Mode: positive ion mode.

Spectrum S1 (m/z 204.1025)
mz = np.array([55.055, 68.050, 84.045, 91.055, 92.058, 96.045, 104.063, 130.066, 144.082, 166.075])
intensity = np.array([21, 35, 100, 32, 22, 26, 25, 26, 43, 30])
annotation = ["C4H7+", "C4H6N+", "C4H6NO+", "C7H7+", "", "C5H6NO+", "C8H8+•", "C9H8N+ (loss of C3H6O2)", "C10H10N+ (loss of C2H4O2)", ""]
Call: The ion is C12H14NO2+. (p = 0.99). Collision energy 80.

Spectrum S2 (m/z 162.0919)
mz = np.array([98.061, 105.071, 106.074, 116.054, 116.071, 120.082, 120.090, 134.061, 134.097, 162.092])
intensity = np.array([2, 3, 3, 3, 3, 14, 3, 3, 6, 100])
annotation = ["C5H8NO+ (loss of C5H4)", "C8H9+ (loss of C2H3NO)", "", "", "", "C8H10N+ (loss of C2H2O)", "", "C8H8NO+ (loss of C2H4)", "C9H12N+ (loss of CO)", "precursor"]
Call: The ion is C10H12NO+. (p = 1.00). Collision energy 40.

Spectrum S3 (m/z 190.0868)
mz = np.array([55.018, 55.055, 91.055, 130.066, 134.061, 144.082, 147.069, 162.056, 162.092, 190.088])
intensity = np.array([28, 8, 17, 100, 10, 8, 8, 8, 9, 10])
annotation = ["C3H3O+", "C4H7+", "C7H7+ (loss of C4H5NO2)", "C9H8N+ (loss of C2H4O2)", "C8H8NO+ (loss of C3H4O)", "C10H10N+ (loss of CH2O2)", "", "C9H8NO2+ (loss of C2H4)", "C10H12NO+ (loss of CO)", "precursor"]
Call: The ion is C11H12NO2+. (p = 1.00). Collision energy 60.

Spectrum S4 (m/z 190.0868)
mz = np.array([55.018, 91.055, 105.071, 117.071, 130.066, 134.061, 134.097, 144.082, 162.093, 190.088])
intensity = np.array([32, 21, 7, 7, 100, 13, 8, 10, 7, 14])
annotation = ["C3H3O+", "C7H7+ (loss of C4H5NO2)", "C8H9+ (loss of C3H3NO2)", "C9H9+ (loss of C2H3NO2)", "C9H8N+ (loss of C2H4O2)", "C8H8NO+ (loss of C3H4O)", "C9H12N+ (loss of C2O2)", "C10H10N+ (loss of CH2O2)", "C10H12NO+ (loss of CO)", "precursor"]
Call: The ion is C11H12NO2+. (p = 1.00). Collision energy 60.

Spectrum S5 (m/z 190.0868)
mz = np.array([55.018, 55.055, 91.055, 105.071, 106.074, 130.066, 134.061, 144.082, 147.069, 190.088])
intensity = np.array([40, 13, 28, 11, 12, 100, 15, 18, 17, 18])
annotation = ["C3H3O+", "C4H7+", "C7H7+ (loss of C4H5NO2)", "C8H9+ (loss of C3H3NO2)", "", "C9H8N+ (loss of C2H4O2)", "C8H8NO+ (loss of C3H4O)", "C10H10N+ (loss of CH2O2)", "C9H9NO+•", "precursor"]
Call: The ion is C11H12NO2+. (p = 1.00). Collision energy 60.

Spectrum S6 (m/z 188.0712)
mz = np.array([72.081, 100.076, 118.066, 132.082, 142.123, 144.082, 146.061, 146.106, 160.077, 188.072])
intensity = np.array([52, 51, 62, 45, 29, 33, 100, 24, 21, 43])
annotation = ["", "", "C8H8N+ (loss of C3H2O2)", "C9H10N+ (loss of C2O2)", "", "C10H10N+ (loss of CO2)", "C9H8NO+ (loss of C2H2O)", "", "C10H10NO+ (loss of CO)", "precursor"]
Call: The ion is C11H10NO2+. (p = 1.00). Collision energy 50.

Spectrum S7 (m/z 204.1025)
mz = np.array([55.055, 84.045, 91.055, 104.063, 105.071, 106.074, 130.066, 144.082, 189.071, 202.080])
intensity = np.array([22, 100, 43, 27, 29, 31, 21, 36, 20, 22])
annotation = ["C4H7+", "C4H6NO+", "C7H7+", "C8H8+•", "C8H9+ (loss of C4H5NO2)", "", "C9H8N+ (loss of C3H6O2)", "C10H10N+ (loss of C2H4O2)", "", ""]
Call: The ion is C12H14NO2+. (p = 0.99). Collision energy 80.

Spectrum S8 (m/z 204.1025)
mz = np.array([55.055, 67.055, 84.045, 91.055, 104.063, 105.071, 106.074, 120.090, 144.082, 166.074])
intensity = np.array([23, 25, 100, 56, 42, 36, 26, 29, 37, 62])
annotation = ["C4H7+", "C5H7+", "C4H6NO+", "C7H7+", "C8H8+•", "C8H9+ (loss of C4H5NO2)", "", "", "C10H10N+ (loss of C2H4O2)", ""]
Call: The ion is C12H14NO2+. (p = 0.99). Collision energy 80.

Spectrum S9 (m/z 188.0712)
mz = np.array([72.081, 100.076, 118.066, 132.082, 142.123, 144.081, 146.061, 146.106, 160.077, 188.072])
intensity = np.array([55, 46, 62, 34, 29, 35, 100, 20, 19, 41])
annotation = ["", "", "C8H8N+ (loss of C3H2O2)", "C9H10N+ (loss of C2O2)", "", "C10H10N+ (loss of CO2)", "C9H8NO+ (loss of C2H2O)", "", "C10H10NO+ (loss of CO)", "precursor"]
Call: The ion is C11H10NO2+. (p = 1.00). Collision energy 50.

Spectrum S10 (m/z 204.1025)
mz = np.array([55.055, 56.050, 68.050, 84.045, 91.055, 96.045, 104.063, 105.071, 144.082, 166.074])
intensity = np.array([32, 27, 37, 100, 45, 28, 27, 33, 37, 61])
annotation = ["C4H7+", "C3H6N+", "C4H6N+", "C4H6NO+", "C7H7+", "C5H6NO+", "C8H8+•", "C8H9+ (loss of C4H5NO2)", "C10H10N+ (loss of C2H4O2)", ""]
Call: The ion is C12H14NO2+. (p = 0.99). Collision energy 80.

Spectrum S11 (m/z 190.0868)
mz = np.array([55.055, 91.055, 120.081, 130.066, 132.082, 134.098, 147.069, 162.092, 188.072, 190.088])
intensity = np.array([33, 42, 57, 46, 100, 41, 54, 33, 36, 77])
annotation = ["C4H7+", "C7H7+ (loss of C4H5NO2)", "C8H10N+ (loss of C3H2O2)", "C9H8N+ (loss of C2H4O2)", "C9H10N+ (loss of C2H2O2)", "C9H12N+ (loss of C2O2)", "C9H9NO+•", "C10H12NO+ (loss of CO)", "", "precursor"]
Call: The ion is C11H12NO2+. (p = 0.96). Collision energy 60.

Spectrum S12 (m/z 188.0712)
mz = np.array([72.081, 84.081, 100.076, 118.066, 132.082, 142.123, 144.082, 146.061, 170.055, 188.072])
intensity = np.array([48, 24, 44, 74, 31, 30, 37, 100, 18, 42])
annotation = ["", "", "", "C8H8N+ (loss of C3H2O2)", "C9H10N+ (loss of C2O2)", "", "C10H10N+ (loss of CO2)", "C9H8NO+ (loss of C2H2O)", "", "precursor"]
Call: The ion is C11H10NO2+. (p = 1.00). Collision energy 50.

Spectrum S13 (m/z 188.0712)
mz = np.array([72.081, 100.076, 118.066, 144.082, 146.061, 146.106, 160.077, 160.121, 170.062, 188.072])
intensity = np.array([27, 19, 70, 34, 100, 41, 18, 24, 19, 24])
annotation = ["", "", "C8H8N+ (loss of C3H2O2)", "C10H10N+ (loss of CO2)", "C9H8NO+ (loss of C2H2O)", "", "C10H10NO+ (loss of CO)", "", "", "precursor"]
Call: The ion is C11H10NO2+. (p = 1.00). Collision energy 50.

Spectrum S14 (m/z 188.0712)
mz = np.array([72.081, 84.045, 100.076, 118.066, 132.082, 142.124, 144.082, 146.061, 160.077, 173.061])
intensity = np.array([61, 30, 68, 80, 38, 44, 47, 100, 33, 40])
annotation = ["", "C4H6NO+", "", "C8H8N+ (loss of C3H2O2)", "C9H10N+ (loss of C2O2)", "", "C10H10N+ (loss of CO2)", "C9H8NO+ (loss of C2H2O)", "C10H10NO+ (loss of CO)", ""]
Call: The ion is C11H10NO2+. (p = 0.99). Collision energy 50.

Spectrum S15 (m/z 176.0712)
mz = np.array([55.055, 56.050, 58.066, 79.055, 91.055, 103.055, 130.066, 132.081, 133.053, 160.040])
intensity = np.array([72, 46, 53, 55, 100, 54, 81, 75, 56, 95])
annotation = ["C4H7+", "C3H6N+", "", "C6H7+ (loss of C4H3NO2)", "C7H7+ (loss of C3H3NO2)", "C8H7+ (loss of C2H3NO2)", "C9H8N+ (loss of CH2O2)", "C9H10N+ (loss of CO2)", "C8H7NO+•", "C9H6NO2+ (loss of CH4)"]
Call: C10H10NO2+; most likely C10H9NO2 as [M+H]+. No structure assigned. (p = 0.83). Collision energy 90.

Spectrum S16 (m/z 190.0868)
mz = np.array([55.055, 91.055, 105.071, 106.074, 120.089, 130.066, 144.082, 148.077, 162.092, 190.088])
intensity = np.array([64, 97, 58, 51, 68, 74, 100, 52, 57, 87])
annotation = ["C4H7+", "C7H7+ (loss of C4H5NO2)", "C8H9+ (loss of C3H3NO2)", "", "", "C9H8N+ (loss of C2H4O2)", "C10H10N+ (loss of CH2O2)", "C9H10NO+ (loss of C2H2O)", "C10H12NO+ (loss of CO)", "precursor"]
Call: The ion is C11H12NO2+. (p = 1.00). Collision energy 60.

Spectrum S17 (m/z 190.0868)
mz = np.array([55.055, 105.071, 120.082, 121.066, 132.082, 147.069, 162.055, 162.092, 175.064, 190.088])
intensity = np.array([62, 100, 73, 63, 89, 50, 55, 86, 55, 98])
annotation = ["C4H7+", "C8H9+ (loss of C3H3NO2)", "C8H10N+ (loss of C3H2O2)", "C8H9O+ (loss of C3H3NO)", "C9H10N+ (loss of C2H2O2)", "C9H9NO+•", "C9H8NO2+ (loss of C2H4)", "C10H12NO+ (loss of CO)", "C10H9NO2+•", "precursor"]
Call: The ion is C11H12NO2+. (p = 0.97). Collision energy 60.

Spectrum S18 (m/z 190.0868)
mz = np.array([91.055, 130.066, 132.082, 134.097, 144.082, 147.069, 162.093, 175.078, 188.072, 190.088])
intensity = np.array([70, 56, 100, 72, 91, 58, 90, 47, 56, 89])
annotation = ["C7H7+ (loss of C4H5NO2)", "C9H8N+ (loss of C2H4O2)", "C9H10N+ (loss of C2H2O2)", "C9H12N+ (loss of C2O2)", "C10H10N+ (loss of CH2O2)", "C9H9NO+•", "C10H12NO+ (loss of CO)", "", "", "precursor"]
Call: C11H12NO2+; most likely C11H11NO2 as [M+H]+. No structure assigned. (p = 0.77). Collision energy 60.
Possible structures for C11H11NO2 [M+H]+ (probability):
- 6-amino-4,7-dimethylchromen-2-one, Cc1cc2oc(=O)cc(C)c2cc1N: 0.19
- 7-(dimethylamino)chromen-2-one, CN(C)c1ccc2ccc(=O)oc2c1: 0.04
- 4-methyl-7-(methylamino)chromen-2-one, CNc1ccc2c(C)cc(=O)oc2c1: 0.04
- something else: 0.73

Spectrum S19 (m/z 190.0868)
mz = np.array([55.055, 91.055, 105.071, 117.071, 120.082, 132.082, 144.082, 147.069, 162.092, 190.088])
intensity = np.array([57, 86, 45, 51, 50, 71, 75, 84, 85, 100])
annotation = ["C4H7+", "C7H7+ (loss of C4H5NO2)", "C8H9+ (loss of C3H3NO2)", "C9H9+ (loss of C2H3NO2)", "C8H10N+ (loss of C3H2O2)", "C9H10N+ (loss of C2H2O2)", "C10H10N+ (loss of CH2O2)", "C9H9NO+•", "C10H12NO+ (loss of CO)", "precursor"]
Call: The ion is C11H12NO2+. (p = 0.95). Collision energy 60.

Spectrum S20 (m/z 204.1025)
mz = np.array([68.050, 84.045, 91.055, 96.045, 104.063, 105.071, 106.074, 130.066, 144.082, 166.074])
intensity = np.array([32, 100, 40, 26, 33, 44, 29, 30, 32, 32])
annotation = ["C4H6N+", "C4H6NO+", "C7H7+", "C5H6NO+", "C8H8+•", "C8H9+ (loss of C4H5NO2)", "", "C9H8N+ (loss of C3H6O2)", "C10H10N+ (loss of C2H4O2)", ""]
Call: The ion is C12H14NO2+. (p = 0.99). Collision energy 80.

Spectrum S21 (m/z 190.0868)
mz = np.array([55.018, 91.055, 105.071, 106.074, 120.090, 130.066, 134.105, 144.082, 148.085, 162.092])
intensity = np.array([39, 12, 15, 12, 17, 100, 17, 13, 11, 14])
annotation = ["C3H3O+", "C7H7+ (loss of C4H5NO2)", "C8H9+ (loss of C3H3NO2)", "", "", "C9H8N+ (loss of C2H4O2)", "", "C10H10N+ (loss of CH2O2)", "", "C10H12NO+ (loss of CO)"]
Call: C11H12NO2+; most likely C11H11NO2 as [M+H]+. No structure assigned. (p = 0.96). Collision energy 60.

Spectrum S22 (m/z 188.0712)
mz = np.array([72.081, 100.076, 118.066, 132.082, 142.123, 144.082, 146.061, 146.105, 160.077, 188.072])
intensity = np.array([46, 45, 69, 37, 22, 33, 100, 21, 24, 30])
annotation = ["", "", "C8H8N+ (loss of C3H2O2)", "C9H10N+ (loss of C2O2)", "", "C10H10N+ (loss of CO2)", "C9H8NO+ (loss of C2H2O)", "", "C10H10NO+ (loss of CO)", "precursor"]
Call: The ion is C11H10NO2+. (p = 1.00). Collision energy 50.

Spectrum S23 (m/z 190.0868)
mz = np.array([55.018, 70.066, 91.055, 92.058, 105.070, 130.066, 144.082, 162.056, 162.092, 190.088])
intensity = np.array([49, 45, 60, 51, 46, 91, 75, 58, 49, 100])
annotation = ["C3H3O+", "C4H8N+", "C7H7+ (loss of C4H5NO2)", "", "C8H9+ (loss of C3H3NO2)", "C9H8N+ (loss of C2H4O2)", "C10H10N+ (loss of CH2O2)", "C9H8NO2+ (loss of C2H4)", "C10H12NO+ (loss of CO)", "precursor"]
Call: The ion is C11H12NO2+. (p = 1.00). Collision energy 60.

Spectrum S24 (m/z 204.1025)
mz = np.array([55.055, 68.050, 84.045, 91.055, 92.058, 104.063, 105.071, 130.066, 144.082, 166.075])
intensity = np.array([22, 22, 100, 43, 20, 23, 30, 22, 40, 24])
annotation = ["C4H7+", "C4H6N+", "C4H6NO+", "C7H7+", "", "C8H8+•", "C8H9+ (loss of C4H5NO2)", "C9H8N+ (loss of C3H6O2)", "C10H10N+ (loss of C2H4O2)", ""]
Call: The ion is C12H14NO2+. (p = 0.99). Collision energy 80.

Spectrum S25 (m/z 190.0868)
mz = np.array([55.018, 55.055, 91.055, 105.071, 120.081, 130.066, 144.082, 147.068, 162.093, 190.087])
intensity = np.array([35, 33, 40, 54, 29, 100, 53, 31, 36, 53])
annotation = ["C3H3O+", "C4H7+", "C7H7+ (loss of C4H5NO2)", "C8H9+ (loss of C3H3NO2)", "C8H10N+ (loss of C3H2O2)", "C9H8N+ (loss of C2H4O2)", "C10H10N+ (loss of CH2O2)", "C9H9NO+•", "C10H12NO+ (loss of CO)", "precursor"]
Call: The ion is C11H12NO2+. (p = 1.00). Collision energy 60.

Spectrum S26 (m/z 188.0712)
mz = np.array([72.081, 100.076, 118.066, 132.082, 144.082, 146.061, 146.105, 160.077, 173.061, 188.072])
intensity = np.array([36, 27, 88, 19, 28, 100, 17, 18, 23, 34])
annotation = ["", "", "C8H8N+ (loss of C3H2O2)", "C9H10N+ (loss of C2O2)", "C10H10N+ (loss of CO2)", "C9H8NO+ (loss of C2H2O)", "", "C10H10NO+ (loss of CO)", "", "precursor"]
Call: The ion is C11H10NO2+. (p = 1.00). Collision energy 50.

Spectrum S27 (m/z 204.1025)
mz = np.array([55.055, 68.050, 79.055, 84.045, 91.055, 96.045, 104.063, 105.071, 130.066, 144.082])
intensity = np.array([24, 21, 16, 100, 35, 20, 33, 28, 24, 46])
annotation = ["C4H7+", "C4H6N+", "C6H7+", "C4H6NO+", "C7H7+", "C5H6NO+", "C8H8+•", "C8H9+ (loss of C4H5NO2)", "C9H8N+ (loss of C3H6O2)", "C10H10N+ (loss of C2H4O2)"]
Call: The ion is C12H14NO2+. (p = 0.99). Collision energy 80.

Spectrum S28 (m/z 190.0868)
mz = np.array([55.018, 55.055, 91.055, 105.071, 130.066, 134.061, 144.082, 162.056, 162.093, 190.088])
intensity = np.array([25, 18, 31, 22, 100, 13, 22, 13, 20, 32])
annotation = ["C3H3O+", "C4H7+", "C7H7+ (loss of C4H5NO2)", "C8H9+ (loss of C3H3NO2)", "C9H8N+ (loss of C2H4O2)", "C8H8NO+ (loss of C3H4O)", "C10H10N+ (loss of CH2O2)", "C9H8NO2+ (loss of C2H4)", "C10H12NO+ (loss of CO)", "precursor"]
Call: The ion is C11H12NO2+. (p = 1.00). Collision energy 60.

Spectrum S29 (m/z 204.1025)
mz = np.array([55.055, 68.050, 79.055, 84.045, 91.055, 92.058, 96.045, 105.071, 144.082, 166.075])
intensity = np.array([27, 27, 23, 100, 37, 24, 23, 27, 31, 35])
annotation = ["C4H7+", "C4H6N+", "C6H7+", "C4H6NO+", "C7H7+", "", "C5H6NO+", "C8H9+ (loss of C4H5NO2)", "C10H10N+ (loss of C2H4O2)", ""]
Call: The ion is C12H14NO2+. (p = 0.97). Collision energy 80.

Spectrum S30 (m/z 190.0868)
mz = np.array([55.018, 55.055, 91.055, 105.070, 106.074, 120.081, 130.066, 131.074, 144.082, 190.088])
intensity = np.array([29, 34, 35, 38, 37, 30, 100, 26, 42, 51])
annotation = ["C3H3O+", "C4H7+", "C7H7+ (loss of C4H5NO2)", "C8H9+ (loss of C3H3NO2)", "", "C8H10N+ (loss of C3H2O2)", "C9H8N+ (loss of C2H4O2)", "C9H9N+•", "C10H10N+ (loss of CH2O2)", "precursor"]
Call: The ion is C11H12NO2+. (p = 0.97). Collision energy 60.

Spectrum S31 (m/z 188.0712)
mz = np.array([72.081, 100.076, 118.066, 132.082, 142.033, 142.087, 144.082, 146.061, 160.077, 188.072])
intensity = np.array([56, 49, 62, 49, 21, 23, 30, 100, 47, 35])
annotation = ["", "", "C8H8N+ (loss of C3H2O2)", "C9H10N+ (loss of C2O2)", "", "", "C10H10N+ (loss of CO2)", "C9H8NO+ (loss of C2H2O)", "C10H10NO+ (loss of CO)", "precursor"]
Call: The ion is C11H10NO2+. (p = 1.00). Collision energy 50.

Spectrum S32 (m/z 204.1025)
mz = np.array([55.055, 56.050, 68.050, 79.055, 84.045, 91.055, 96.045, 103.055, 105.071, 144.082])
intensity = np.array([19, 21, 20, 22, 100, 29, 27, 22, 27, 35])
annotation = ["C4H7+", "C3H6N+", "C4H6N+", "C6H7+", "C4H6NO+", "C7H7+", "C5H6NO+", "C8H7+", "C8H9+ (loss of C4H5NO2)", "C10H10N+ (loss of C2H4O2)"]
Call: The ion is C12H14NO2+. (p = 0.99). Collision energy 80.

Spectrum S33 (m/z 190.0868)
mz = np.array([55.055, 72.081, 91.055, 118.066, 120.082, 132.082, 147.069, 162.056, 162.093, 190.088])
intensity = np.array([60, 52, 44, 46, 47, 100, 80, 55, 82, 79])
annotation = ["C4H7+", "", "C7H7+ (loss of C4H5NO2)", "C8H8N+ (loss of C3H4O2)", "C8H10N+ (loss of C3H2O2)", "C9H10N+ (loss of C2H2O2)", "C9H9NO+•", "C9H8NO2+ (loss of C2H4)", "C10H12NO+ (loss of CO)", "precursor"]
Call: The ion is C11H12NO2+. (p = 0.96). Collision energy 60.

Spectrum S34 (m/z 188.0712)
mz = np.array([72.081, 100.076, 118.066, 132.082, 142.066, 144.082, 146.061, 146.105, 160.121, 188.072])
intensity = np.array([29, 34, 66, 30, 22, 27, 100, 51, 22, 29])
annotation = ["", "", "C8H8N+ (loss of C3H2O2)", "C9H10N+ (loss of C2O2)", "C10H8N+ (loss of CH2O2)", "C10H10N+ (loss of CO2)", "C9H8NO+ (loss of C2H2O)", "", "", "precursor"]
Call: The ion is C11H10NO2+. (p = 1.00). Collision energy 50.

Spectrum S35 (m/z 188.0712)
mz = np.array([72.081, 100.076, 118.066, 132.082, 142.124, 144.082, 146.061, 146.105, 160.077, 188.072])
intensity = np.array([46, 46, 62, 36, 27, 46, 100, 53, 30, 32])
annotation = ["", "", "C8H8N+ (loss of C3H2O2)", "C9H10N+ (loss of C2O2)", "", "C10H10N+ (loss of CO2)", "C9H8NO+ (loss of C2H2O)", "", "C10H10NO+ (loss of CO)", "precursor"]
Call: The ion is C11H10NO2+. (p = 1.00). Collision energy 50.

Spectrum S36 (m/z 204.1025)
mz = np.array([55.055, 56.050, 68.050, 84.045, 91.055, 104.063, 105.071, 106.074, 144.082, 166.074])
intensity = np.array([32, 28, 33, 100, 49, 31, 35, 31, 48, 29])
annotation = ["C4H7+", "C3H6N+", "C4H6N+", "C4H6NO+", "C7H7+", "C8H8+•", "C8H9+ (loss of C4H5NO2)", "", "C10H10N+ (loss of C2H4O2)", ""]
Call: The ion is C12H14NO2+. (p = 0.99). Collision energy 80.

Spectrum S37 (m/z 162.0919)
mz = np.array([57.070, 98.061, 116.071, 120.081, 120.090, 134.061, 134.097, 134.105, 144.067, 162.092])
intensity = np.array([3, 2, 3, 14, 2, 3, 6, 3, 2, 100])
annotation = ["C4H9+", "C5H8NO+ (loss of C5H4)", "", "C8H10N+ (loss of C2H2O)", "", "C8H8NO+ (loss of C2H4)", "C9H12N+ (loss of CO)", "", "", "precursor"]
Call: The ion is C10H12NO+. (p = 1.00). Collision energy 40.

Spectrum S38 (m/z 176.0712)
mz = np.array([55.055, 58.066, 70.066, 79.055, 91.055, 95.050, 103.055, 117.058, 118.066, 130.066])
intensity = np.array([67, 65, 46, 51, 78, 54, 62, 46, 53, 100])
annotation = ["C4H7+", "", "", "C6H7+ (loss of C4H3NO2)", "C7H7+ (loss of C3H3NO2)", "C6H7O+ (loss of C4H3NO)", "C8H7+ (loss of C2H3NO2)", "C8H7N+•", "C8H8N+ (loss of C2H2O2)", "C9H8N+ (loss of CH2O2)"]
Call: C10H10NO2+; most likely C10H9NO2 as [M+H]+. No structure assigned. (p = 0.85). Collision energy 90.
Possible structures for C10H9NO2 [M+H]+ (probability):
- 7-Amino-4-methylcoumarin, Cc1cc(=O)oc2cc(N)ccc12: 0.16
- Indole-3-acetic acid, O=C(O)Cc1c[nH]c2ccccc12: 0.08
- something else: 0.76

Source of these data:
Mass spectrometer: Thermo Orbitrap Exploris 480
Study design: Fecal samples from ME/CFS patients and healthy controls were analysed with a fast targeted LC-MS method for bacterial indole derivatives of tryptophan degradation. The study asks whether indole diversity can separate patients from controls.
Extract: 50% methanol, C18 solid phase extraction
Material: feces
Clinical group: ME/CFS patient
Run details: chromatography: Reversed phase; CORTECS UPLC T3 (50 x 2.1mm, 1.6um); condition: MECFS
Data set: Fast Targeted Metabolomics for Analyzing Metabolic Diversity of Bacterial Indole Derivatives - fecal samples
